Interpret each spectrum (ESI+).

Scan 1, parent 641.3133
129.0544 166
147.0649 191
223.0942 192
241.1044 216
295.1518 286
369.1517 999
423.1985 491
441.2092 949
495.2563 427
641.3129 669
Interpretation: Likely formula C30H50O13 ([M+Na]+, ion C30H50NaO13+). Confidence 0.93. Retention 16.2 min.
Assigned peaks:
  129.0544 C6H9O3+
  147.0649 C6H11O4+
  223.0942 C10H16NaO4+
  241.1044 C10H18NaO5+
  295.1518 C14H24NaO5+
  369.1517 C16H26NaO8+
  423.1985 C20H32NaO8+
  495.2563 C24H40NaO9+
  641.3129 precursor

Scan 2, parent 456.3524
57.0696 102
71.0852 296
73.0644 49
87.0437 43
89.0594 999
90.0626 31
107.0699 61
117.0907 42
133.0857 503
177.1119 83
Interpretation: Likely formula C22H46O8 ([M+NH4]+, ion C22H50NO8+). Class: Organooxygen compounds. Confidence 0.99. Retention 16.3 min.
Assigned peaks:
  57.0696 C4H9+
  71.0852 C5H11+
  73.0644 C4H9O+
  87.0437 C4H7O2+
  89.0594 C4H9O2+
  107.0699 C4H11O3+
  117.0907 C6H13O2+
  133.0857 C6H13O3+
  177.1119 C8H17O4+
Structure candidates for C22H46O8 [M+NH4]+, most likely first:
  CCCCCCCCOCCOCCOCCOCCOCCOCCOCCO (0.47)
  CCCCC(CC)COCCOCCOCCOCCOCCOCCOCCO (0.09)
  not listed (0.44)

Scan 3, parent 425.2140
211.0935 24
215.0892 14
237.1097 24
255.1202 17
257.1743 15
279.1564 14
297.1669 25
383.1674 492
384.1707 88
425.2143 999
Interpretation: Likely formula C20H34O8 ([M+Na]+, ion C20H34NaO8+). Confidence 1.00. Retention 16.5 min.
Assigned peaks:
  211.0935 C9H16NaO4+
  237.1097 C11H18NaO4+
  297.1669 C14H26NaO5+
  383.1674 C17H28NaO8+ (loss of C3H6)
  425.2143 precursor

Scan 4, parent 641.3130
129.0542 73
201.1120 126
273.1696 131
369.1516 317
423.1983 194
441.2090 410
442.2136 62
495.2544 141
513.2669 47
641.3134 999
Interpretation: Likely formula C30H50O13 ([M+Na]+, ion C30H50NaO13+). Confidence 0.96. Retention 16.6 min.
Assigned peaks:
  129.0542 C6H9O3+
  201.1120 C10H17O4+
  273.1696 C14H25O5+
  369.1516 C16H26NaO8+
  423.1983 C20H32NaO8+
  441.2090 C20H34NaO9+
  495.2544 C24H40NaO9+
  641.3134 precursor

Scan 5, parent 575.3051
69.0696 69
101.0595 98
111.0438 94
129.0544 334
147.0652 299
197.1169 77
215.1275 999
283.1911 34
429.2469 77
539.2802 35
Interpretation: Ion formula C28H47O12+; adduct and structure open. Confidence 0.95. Retention 16.6 min.
Assigned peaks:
  69.0696 C5H9+
  101.0595 C5H9O2+
  111.0438 C6H7O2+
  129.0544 C6H9O3+
  147.0652 C6H11O4+
  197.1169 C11H17O3+
  215.1275 C11H19O4+
  429.2469 C22H37O8+

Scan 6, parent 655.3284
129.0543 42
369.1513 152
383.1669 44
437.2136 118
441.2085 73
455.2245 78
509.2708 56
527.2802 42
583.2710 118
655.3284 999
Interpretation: Likely formula C31H52O13 ([M+Na]+, ion C31H52NaO13+). Confidence 0.93. Retention 16.7 min.
Assigned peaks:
  129.0543 C6H9O3+
  369.1513 C16H26NaO8+
  383.1669 C17H28NaO8+
  437.2136 C21H34NaO8+
  441.2085 C20H34NaO9+
  455.2245 C21H36NaO9+
  509.2708 C25H42NaO9+
  527.2802 C25H44NaO10+
  583.2710 C27H44NaO12+ (loss of C4H8O)
  655.3284 precursor

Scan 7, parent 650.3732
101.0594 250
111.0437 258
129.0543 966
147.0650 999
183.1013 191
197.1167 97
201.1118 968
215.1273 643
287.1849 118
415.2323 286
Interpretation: Likely formula C31H52O13 ([M+NH4]+, ion C31H56NO13+). Confidence 0.97. Retention 16.7 min.
Assigned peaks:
  101.0594 C5H9O2+
  111.0437 C6H7O2+
  129.0543 C6H9O3+
  147.0650 C6H11O4+
  183.1013 C10H15O3+
  197.1167 C11H17O3+
  201.1118 C10H17O4+
  215.1273 C11H19O4+
  287.1849 C15H27O5+
  415.2323 C21H35O8+

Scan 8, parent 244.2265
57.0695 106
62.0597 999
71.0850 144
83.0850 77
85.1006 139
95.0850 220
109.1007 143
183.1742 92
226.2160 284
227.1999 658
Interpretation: N-lauroylethanolamine, C14H29NO2, [M+H]+, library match (level 2). SMILES CCCCCCCCCCCC(=O)NCCO In shorthand, NAE 12:0. The spectrum does not place double bonds or branches. Retention 16.8 min.
Assigned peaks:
  57.0695 C4H9+
  62.0597 C2H8NO+
  71.0850 C5H11+
  83.0850 C6H11+
  85.1006 C6H13+
  95.0850 C7H11+
  109.1007 C8H13+
  183.1742 C12H23O+ (loss of C2H7NO)
  226.2160 C14H28NO+ (loss of H2O)
  227.1999 C14H27O2+ (loss of NH3)

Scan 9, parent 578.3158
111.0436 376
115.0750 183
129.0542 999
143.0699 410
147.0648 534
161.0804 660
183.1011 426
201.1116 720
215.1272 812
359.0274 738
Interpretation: Likely formula C27H44O12 ([M+NH4]+, ion C27H48NO12+). Class: Carboxylic acids and derivatives. Confidence 0.93. Retention 16.9 min.
Assigned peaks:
  111.0436 C6H7O2+
  115.0750 C6H11O2+
  129.0542 C6H9O3+
  143.0699 C7H11O3+
  147.0648 C6H11O4+
  161.0804 C7H13O4+
  183.1011 C10H15O3+
  201.1116 C10H17O4+
  215.1272 C11H19O4+
Structure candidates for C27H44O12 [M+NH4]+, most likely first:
  COC(=O)CCCCC(=O)OCCCCOC(=O)CCCCC(=O)OCCCCOC(=O)CCCCC(=O)O (in silico) (0.15)
  not listed (0.85)

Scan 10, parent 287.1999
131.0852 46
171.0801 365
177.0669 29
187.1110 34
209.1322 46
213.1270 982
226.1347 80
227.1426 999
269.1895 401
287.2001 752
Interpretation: Ion formula C19H27O2+; adduct and structure open. Class: Prenol lipids. Confidence 1.00. Retention 17.0 min.
Assigned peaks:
  131.0852 C10H11+
  171.0801 C12H11O+
  209.1322 C16H17+ (loss of C3H10O2)
  213.1270 C15H17O+ (loss of C4H10O)
  227.1426 C16H19O+ (loss of C3H8O)
  269.1895 C19H25O+ (loss of H2O)
  287.2001 precursor

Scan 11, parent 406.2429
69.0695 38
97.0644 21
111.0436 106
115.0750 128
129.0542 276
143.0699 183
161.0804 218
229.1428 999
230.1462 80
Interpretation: Likely formula C19H32O8 ([M+NH4]+, ion C19H36NO8+). Confidence 0.99. Retention 17.1 min.
Assigned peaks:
  111.0436 C6H7O2+
  115.0750 C6H11O2+
  129.0542 C6H9O3+
  143.0699 C7H11O3+
  161.0804 C7H13O4+
  229.1428 C12H21O4+
Structure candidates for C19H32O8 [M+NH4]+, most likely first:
  COC(=O)CCCCC(=O)OCC(C)(C)COC(=O)CCCCC(=O)OC (in silico) (0.12)
  not listed (0.88)

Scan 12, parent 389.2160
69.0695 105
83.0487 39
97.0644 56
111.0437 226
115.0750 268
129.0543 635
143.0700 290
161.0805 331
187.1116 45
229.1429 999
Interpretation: Likely formula C19H32O8 ([M+H]+, ion C19H33O8+). Confidence 0.99. Retention 17.1 min.
Assigned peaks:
  69.0695 C5H9+
  97.0644 C6H9O+
  111.0437 C6H7O2+
  115.0750 C6H11O2+
  129.0543 C6H9O3+
  143.0700 C7H11O3+
  161.0805 C7H13O4+
  187.1116 C13H15O+
  229.1429 C12H21O4+

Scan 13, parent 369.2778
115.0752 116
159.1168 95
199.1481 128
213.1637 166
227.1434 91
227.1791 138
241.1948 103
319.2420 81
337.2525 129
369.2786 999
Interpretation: Ion formula C25H37O2+; adduct and structure open. Confidence 1.00. Retention 17.2 min.
Assigned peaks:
  115.0752 C6H11O2+
  159.1168 C12H15+
  199.1481 C15H19+
  213.1637 C16H21+
  227.1434 C16H19O+
  227.1791 C17H23+
  241.1948 C18H25+
  319.2420 C24H31+ (loss of CH6O2)
  337.2525 C24H33O+ (loss of CH4O)
  369.2786 precursor

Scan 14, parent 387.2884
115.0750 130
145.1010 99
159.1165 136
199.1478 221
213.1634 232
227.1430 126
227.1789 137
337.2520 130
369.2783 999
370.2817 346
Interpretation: Cholic Acid, Methyl Ester, COC(=O)CCC(C)C1CCC2C3C(O)CC4CC(O)CCC4(C)C3CC(O)C12C; C25H42O5, [M+H-2H2O]+. No standard was run. Class: Steroids and steroid derivatives. Confidence 0.92. Retention 17.2 min.
Assigned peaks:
  115.0750 C6H11O2+ from *C(C)CCC(=O)OC
  145.1010 C11H13+
  159.1165 C12H15+
  199.1478 C15H19+
  213.1634 C16H21+
  227.1430 C16H19O+
  227.1789 C17H23+
  337.2520 C24H33O+ (loss of CH6O2)
  369.2783 C25H37O2+ (loss of H2O)
Structure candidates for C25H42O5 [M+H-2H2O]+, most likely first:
  Cholic Acid, Methyl Ester, COC(=O)CCC(C)C1CCC2C3C(O)CC4CC(O)CCC4(C)C3CC(O)C12C (0.92)
  not listed (0.08)

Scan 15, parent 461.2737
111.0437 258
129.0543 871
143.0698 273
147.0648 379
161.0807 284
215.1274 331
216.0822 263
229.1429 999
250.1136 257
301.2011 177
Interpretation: Likely formula C23H40O9 ([M+H]+, ion C23H41O9+). Confidence 0.97. Retention 17.2 min.
Assigned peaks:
  111.0437 C6H7O2+
  129.0543 C6H9O3+
  143.0698 C7H11O3+
  147.0648 C6H11O4+
  161.0807 C7H13O4+
  215.1274 C11H19O4+
  229.1429 C12H21O4+
  301.2011 C16H29O5+

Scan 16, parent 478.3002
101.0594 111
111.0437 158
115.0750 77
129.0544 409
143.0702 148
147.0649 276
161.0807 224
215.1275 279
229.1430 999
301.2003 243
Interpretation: Likely formula C23H40O9 ([M+NH4]+, ion C23H44NO9+). Confidence 0.99. Retention 17.2 min.
Assigned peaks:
  101.0594 C5H9O2+
  111.0437 C6H7O2+
  115.0750 C6H11O2+
  129.0544 C6H9O3+
  143.0702 C7H11O3+
  147.0649 C6H11O4+
  161.0807 C7H13O4+
  215.1275 C11H19O4+
  229.1430 C12H21O4+
  301.2003 C16H29O5+

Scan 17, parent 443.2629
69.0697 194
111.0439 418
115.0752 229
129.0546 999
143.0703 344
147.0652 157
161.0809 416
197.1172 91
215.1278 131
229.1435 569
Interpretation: Ion formula C23H39O8+; adduct and structure open. Confidence 0.95. Retention 17.3 min.
Assigned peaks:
  69.0697 C5H9+
  111.0439 C6H7O2+
  115.0752 C6H11O2+
  129.0546 C6H9O3+
  143.0703 C7H11O3+
  147.0652 C6H11O4+
  161.0809 C7H13O4+
  197.1172 C11H17O3+
  215.1278 C11H19O4+
  229.1435 C12H21O4+

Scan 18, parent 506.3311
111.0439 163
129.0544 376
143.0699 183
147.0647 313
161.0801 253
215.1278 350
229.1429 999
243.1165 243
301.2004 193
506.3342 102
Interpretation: Likely formula C25H44O9 ([M+NH4]+, ion C25H48NO9+). Confidence 0.91. Retention 17.3 min.
Assigned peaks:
  111.0439 C6H7O2+
  129.0544 C6H9O3+
  143.0699 C7H11O3+
  147.0647 C6H11O4+
  161.0801 C7H13O4+
  215.1278 C11H19O4+
  229.1429 C12H21O4+
  243.1165 C19H15+
  301.2004 C16H29O5+
  506.3342 precursor

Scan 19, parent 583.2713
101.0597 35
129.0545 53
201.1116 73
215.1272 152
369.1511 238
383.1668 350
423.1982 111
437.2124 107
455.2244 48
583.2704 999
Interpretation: Likely formula C27H44O12 ([M+Na]+, ion C27H44NaO12+). Class: Carboxylic acids and derivatives. Confidence 0.98. Retention 17.3 min.
Assigned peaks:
  101.0597 C5H9O2+
  129.0545 C6H9O3+
  201.1116 C10H17O4+
  215.1272 C11H19O4+
  369.1511 C16H26NaO8+
  383.1668 C17H28NaO8+
  423.1982 C20H32NaO8+
  437.2124 C21H34NaO8+
  455.2244 C21H36NaO9+
  583.2704 precursor

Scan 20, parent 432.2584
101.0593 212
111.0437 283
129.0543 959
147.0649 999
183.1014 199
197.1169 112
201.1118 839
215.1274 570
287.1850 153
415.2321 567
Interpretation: Likely formula C21H34O8 ([M+NH4]+, ion C21H38NO8+). Confidence 0.98. Retention 17.4 min.
Assigned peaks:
  101.0593 C5H9O2+
  111.0437 C6H7O2+
  129.0543 C6H9O3+
  147.0649 C6H11O4+
  183.1014 C10H15O3+
  197.1169 C11H17O3+
  201.1118 C10H17O4+
  215.1274 C11H19O4+
  287.1850 C15H27O5+
  415.2321 C21H35O8+ (loss of NH3)

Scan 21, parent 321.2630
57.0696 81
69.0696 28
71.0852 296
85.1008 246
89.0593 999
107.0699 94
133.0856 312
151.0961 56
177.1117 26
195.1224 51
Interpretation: Likely formula C17H36O5 ([M+H]+, ion C17H37O5+). Class: Organooxygen compounds. Confidence 0.98. Retention 17.5 min.
Assigned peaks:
  57.0696 C4H9+
  71.0852 C5H11+
  85.1008 C6H13+
  107.0699 C4H11O3+
  151.0961 C6H15O4+
  195.1224 C8H19O5+
Structure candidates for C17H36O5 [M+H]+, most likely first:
  2-[2-[2-(2-nonoxyethoxy)ethoxy]ethoxy]ethanol, CCCCCCCCCOCCOCCOCCOCCO (0.30)
  2-[2-[2-[2-(7-methyloctoxy)ethoxy]ethoxy]ethoxy]ethanol, CC(C)CCCCCCOCCOCCOCCOCCO (0.04)
  not listed (0.66)

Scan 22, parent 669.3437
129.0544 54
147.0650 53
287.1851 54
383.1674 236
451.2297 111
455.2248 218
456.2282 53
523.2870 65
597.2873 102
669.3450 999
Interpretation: Likely formula C32H54O13 ([M+Na]+, ion C32H54NaO13+). Confidence 0.95. Retention 17.5 min.
Assigned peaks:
  129.0544 C6H9O3+
  147.0650 C6H11O4+
  287.1851 C15H27O5+
  383.1674 C17H28NaO8+
  451.2297 C22H36NaO8+
  523.2870 C26H44NaO9+
  669.3450 precursor

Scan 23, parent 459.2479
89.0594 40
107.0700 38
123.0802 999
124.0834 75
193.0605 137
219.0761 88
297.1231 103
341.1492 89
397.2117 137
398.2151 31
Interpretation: Likely formula C25H34N2O6 ([M+H]+, ion C25H35N2O6+). Confidence 0.90. Retention 17.5 min.
Assigned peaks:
  123.0802 C8H11O+
  193.0605 C9H9N2O3+
  219.0761 C11H11N2O3+
  297.1231 C17H17N2O3+
  341.1492 C19H21N2O4+
  397.2117 C23H29N2O4+ (loss of C2H6O2)

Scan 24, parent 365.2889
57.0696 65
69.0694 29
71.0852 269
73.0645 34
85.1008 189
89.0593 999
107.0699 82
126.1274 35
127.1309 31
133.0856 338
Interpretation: Likely formula C19H40O6 ([M+H]+, ion C19H41O6+). Class: Organooxygen compounds. Confidence 0.99. Retention 17.5 min.
Assigned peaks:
  57.0696 C4H9+
  71.0852 C5H11+
  85.1008 C6H13+
  89.0593 C4H9O2+
  107.0699 C4H11O3+
  133.0856 C6H13O3+
Structure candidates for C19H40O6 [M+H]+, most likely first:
  3,6,9,12,15-Pentaoxatetracosan-1-ol, CCCCCCCCCOCCOCCOCCOCCOCCO (0.30)
  CC(C)CCCCCCOCCOCCOCCOCCOCCO (0.12)
  CCCCCC(C)CCOCCOCCOCCOCCOCCO (0.04)
  CCC(C)CCCCCOCCOCCOCCOCCOCCO (0.04)
  not listed (0.50)

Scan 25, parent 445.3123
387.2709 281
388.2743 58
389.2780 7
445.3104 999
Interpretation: Ion formula C22H46NaO7+; adduct and structure open. Class: Organooxygen compounds. Another ion of the same compound would help confirm this. Confidence 0.95. Retention 17.7 min.
Assigned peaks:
  387.2709 C19H40NaO6+ (loss of C3H6O)
  445.3104 precursor

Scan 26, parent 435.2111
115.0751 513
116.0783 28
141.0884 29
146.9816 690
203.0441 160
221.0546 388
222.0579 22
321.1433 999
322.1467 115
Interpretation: Likely formula C18H37O8P ([M+Na]+, ion C18H37NaO8P+). Class: Organic phosphoric acids and derivatives. Confidence 0.97. Retention 18.2 min.
Assigned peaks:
  115.0751 C6H11O2+
  146.9816 C2H5NaO4P+
  203.0441 C6H13NaO4P+
  221.0546 C6H15NaO5P+
  321.1433 C12H27NaO6P+
Structure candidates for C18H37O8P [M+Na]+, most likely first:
  bis(2-butoxyethyl) 2-(4-oxobutoxy)ethyl phosphate, CCCCOCCOP(=O)(OCCOCCCC)OCCOCCCC=O (0.11)
  CCCCOCCOP(=O)(OCCOCCCC)OCCOC(=O)CCC (in silico) (0.08)
  CCCCOCCOP(=O)(OCCOCCCC)OCCOC(=O)C(C)C (in silico) (0.03)
  not listed (0.78)

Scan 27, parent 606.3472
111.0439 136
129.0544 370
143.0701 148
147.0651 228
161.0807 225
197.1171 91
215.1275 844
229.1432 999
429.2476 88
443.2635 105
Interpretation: Likely formula C29H48O12 ([M+NH4]+, ion C29H52NO12+). Class: Carboxylic acids and derivatives. Confidence 0.99. Retention 18.3 min.
Assigned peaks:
  111.0439 C6H7O2+
  129.0544 C6H9O3+
  143.0701 C7H11O3+
  147.0651 C6H11O4+
  161.0807 C7H13O4+
  197.1171 C11H17O3+
  215.1275 C11H19O4+
  229.1432 C12H21O4+
  429.2476 C22H37O8+
  443.2635 C23H39O8+

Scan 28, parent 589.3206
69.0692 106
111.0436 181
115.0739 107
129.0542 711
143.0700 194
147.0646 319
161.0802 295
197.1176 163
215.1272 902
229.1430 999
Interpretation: Ion formula C29H49O12+; adduct and structure open. Another ion of the same compound would help confirm this. Confidence 0.96. Retention 18.3 min.
Assigned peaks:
  69.0692 C5H9+
  111.0436 C6H7O2+
  129.0542 C6H9O3+
  143.0700 C7H11O3+
  147.0646 C6H11O4+
  161.0802 C7H13O4+
  197.1176 C11H17O3+
  215.1272 C11H19O4+
  229.1430 C12H21O4+

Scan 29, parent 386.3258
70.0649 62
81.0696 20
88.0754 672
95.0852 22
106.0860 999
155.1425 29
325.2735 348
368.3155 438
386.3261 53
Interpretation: Ion formula C22H44NO4+; adduct and structure open. Class: Fatty Acyls. Confidence 1.00. Retention 18.4 min.
Assigned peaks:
  70.0649 C4H8N+
  88.0754 C4H10NO+
  106.0860 C4H12NO2+
  325.2735 C20H37O3+ (loss of C2H7NO)
  368.3155 C22H42NO3+ (loss of H2O)
  386.3261 precursor

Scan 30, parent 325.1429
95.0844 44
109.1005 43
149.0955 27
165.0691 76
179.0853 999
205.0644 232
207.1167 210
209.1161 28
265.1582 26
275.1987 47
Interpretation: Likely formula C20H20O4 ([M+H]+, ion C20H21O4+). Confidence 0.93. Retention 18.5 min.
Assigned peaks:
  95.0844 C7H11+
  109.1005 C8H13+
  165.0691 C13H9+
  179.0853 C14H11+
  205.0644 C15H9O+
  207.1167 C16H15+
Structure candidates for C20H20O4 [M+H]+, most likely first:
  ethyl 9-(2-ethoxy-2-oxoethyl)fluorene-9-carboxylate, CCOC(=O)CC1(C(=O)OCC)c2ccccc2-c2ccccc21 (0.30)
  CCOC(=O)C1(C(=O)OCC)Cc2ccccc2-c2ccccc21 (in silico) (0.08)
  diethyl 2-(9H-fluoren-9-yl)propanedioate, CCOC(=O)C(C(=O)OCC)C1c2ccccc2-c2ccccc21 (0.07)
  not listed (0.55)

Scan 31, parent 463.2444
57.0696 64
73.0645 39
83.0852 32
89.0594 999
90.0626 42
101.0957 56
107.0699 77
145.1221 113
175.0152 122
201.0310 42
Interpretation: Ion formula C22H40O8P+; adduct and structure open. Confidence 0.91. Retention 18.6 min.
Assigned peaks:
  57.0696 C4H9+
  89.0594 C4H9O2+
  101.0957 C6H13O+
  107.0699 C4H11O3+
  145.1221 C8H17O2+
  175.0152 C6H8O4P+
  201.0310 C8H10O4P+

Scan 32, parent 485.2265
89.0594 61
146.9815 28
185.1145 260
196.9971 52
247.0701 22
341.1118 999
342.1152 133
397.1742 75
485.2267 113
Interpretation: Likely formula C22H39O8P ([M+Na]+, ion C22H39NaO8P+). Class: Organic phosphoric acids and derivatives. Confidence 0.95. Retention 18.7 min.
Assigned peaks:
  89.0594 C4H9O2+
  185.1145 C8H18NaO3+
  196.9971 C6H7NaO4P+
  341.1118 C14H23NaO6P+
  397.1742 C18H31NaO6P+ (loss of C4H8O2)
  485.2267 precursor
Structure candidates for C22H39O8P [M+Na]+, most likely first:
  CCCCOCCOCCOP(=O)(OCCOCCOCCCC)Oc1ccccc1 (in silico) (0.21)
  not listed (0.79)

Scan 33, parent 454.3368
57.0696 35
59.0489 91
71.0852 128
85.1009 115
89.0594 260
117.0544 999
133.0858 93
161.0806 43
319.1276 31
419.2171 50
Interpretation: Likely formula C22H44O8 ([M+NH4]+, ion C22H48NO8+). Class: Carboxylic acids and derivatives. Confidence 0.95. Retention 18.9 min.
Assigned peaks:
  59.0489 C3H7O+
  71.0852 C5H11+
  85.1009 C6H13+
  89.0594 C4H9O2+
  117.0544 C5H9O3+
  133.0858 C6H13O3+
  161.0806 C7H13O4+
Structure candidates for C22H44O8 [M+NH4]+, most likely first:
  CCCCCCCCCOCCOCCOCCOCCOCCOCC(=O)OC (in silico) (0.22)
  not listed (0.78)

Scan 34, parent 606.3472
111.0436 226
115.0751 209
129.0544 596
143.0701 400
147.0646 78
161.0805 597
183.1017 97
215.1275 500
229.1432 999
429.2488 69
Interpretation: Likely formula C29H48O12 ([M+NH4]+, ion C29H52NO12+). Class: Carboxylic acids and derivatives. Confidence 0.98. Retention 19.0 min.
Assigned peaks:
  111.0436 C6H7O2+
  115.0751 C6H11O2+
  129.0544 C6H9O3+
  143.0701 C7H11O3+
  147.0646 C6H11O4+
  161.0805 C7H13O4+
  183.1017 C10H15O3+
  215.1275 C11H19O4+
  229.1432 C12H21O4+

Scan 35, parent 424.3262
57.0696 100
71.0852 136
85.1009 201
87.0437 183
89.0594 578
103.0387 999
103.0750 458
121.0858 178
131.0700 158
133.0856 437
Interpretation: Likely formula C21H42O7 ([M+NH4]+, ion C21H46NO7+). Confidence 0.96. Retention 19.2 min.
Assigned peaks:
  57.0696 C4H9+
  71.0852 C5H11+
  85.1009 C6H13+
  87.0437 C4H7O2+
  89.0594 C4H9O2+
  103.0387 C4H7O3+
  103.0750 C5H11O2+
  121.0858 C5H13O3+
  131.0700 C6H11O3+
  133.0856 C6H13O3+
Structure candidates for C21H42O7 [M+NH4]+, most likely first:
  CCCCCCCCCCCOCCOCCOCCOCCOCC(=O)O (0.50)
  not listed (0.50)

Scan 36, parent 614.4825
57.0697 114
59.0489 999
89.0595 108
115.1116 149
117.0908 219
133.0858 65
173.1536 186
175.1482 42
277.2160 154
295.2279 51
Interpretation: Likely formula C31H64O10 ([M+NH4]+, ion C31H68NO10+). Class: Organooxygen compounds. Confidence 0.90. Retention 19.6 min.
Assigned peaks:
  57.0697 C4H9+
  59.0489 C3H7O+
  89.0595 C4H9O2+
  115.1116 C7H15O+
  117.0908 C6H13O2+
  133.0858 C6H13O3+
  173.1536 C10H21O2+
  175.1482 C13H19+
  277.2160 C18H29O2+
Structure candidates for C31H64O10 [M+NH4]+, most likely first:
  CCCCOCC(C)OCC(C)OCC(C)OCC(C)OCC(C)OCC(C)OCC(C)OCC(C)OCC(C)O (0.46)
  CCCCOC(C)COC(C)COC(C)COC(C)COC(C)COC(C)COC(C)COC(C)COC(C)CO (0.09)
  not listed (0.45)

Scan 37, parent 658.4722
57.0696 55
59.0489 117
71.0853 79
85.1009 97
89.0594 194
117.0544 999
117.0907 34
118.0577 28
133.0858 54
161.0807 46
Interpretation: Likely formula C32H64O12 ([M+NH4]+, ion C32H68NO12+). Class: Carboxylic acids and derivatives. Confidence 0.99. Retention 19.9 min.
Assigned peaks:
  57.0696 C4H9+
  59.0489 C3H7O+
  71.0853 C5H11+
  85.1009 C6H13+
  89.0594 C4H9O2+
  117.0544 C5H9O3+
  133.0858 C6H13O3+
  161.0807 C7H13O4+
Structure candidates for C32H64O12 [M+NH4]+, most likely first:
  CCCCCCCCCCCOCCOCCOCCOCCOCCOCCOCCOCCOCCOCC(=O)OC (in silico) (0.21)
  not listed (0.79)

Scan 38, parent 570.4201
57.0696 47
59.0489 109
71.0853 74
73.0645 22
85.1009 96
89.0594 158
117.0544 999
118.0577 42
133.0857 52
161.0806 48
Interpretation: Likely formula C28H56O10 ([M+NH4]+, ion C28H60NO10+). Class: Carboxylic acids and derivatives. Confidence 0.99. Retention 20.0 min.
Assigned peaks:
  57.0696 C4H9+
  59.0489 C3H7O+
  71.0853 C5H11+
  85.1009 C6H13+
  89.0594 C4H9O2+
  117.0544 C5H9O3+
  133.0857 C6H13O3+
  161.0806 C7H13O4+
Structure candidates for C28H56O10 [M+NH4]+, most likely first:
  CCCCCCCCCCCOCCOCCOCCOCCOCCOCCOCCOCC(=O)OC (in silico) (0.19)
  CCCCCCCCCCOCCOCCOCCOCCOCCOCCOCCOCCC(=O)OC (0.06)
  not listed (0.75)

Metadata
Instrument: Q Exactive
Run type: blank
Dataset: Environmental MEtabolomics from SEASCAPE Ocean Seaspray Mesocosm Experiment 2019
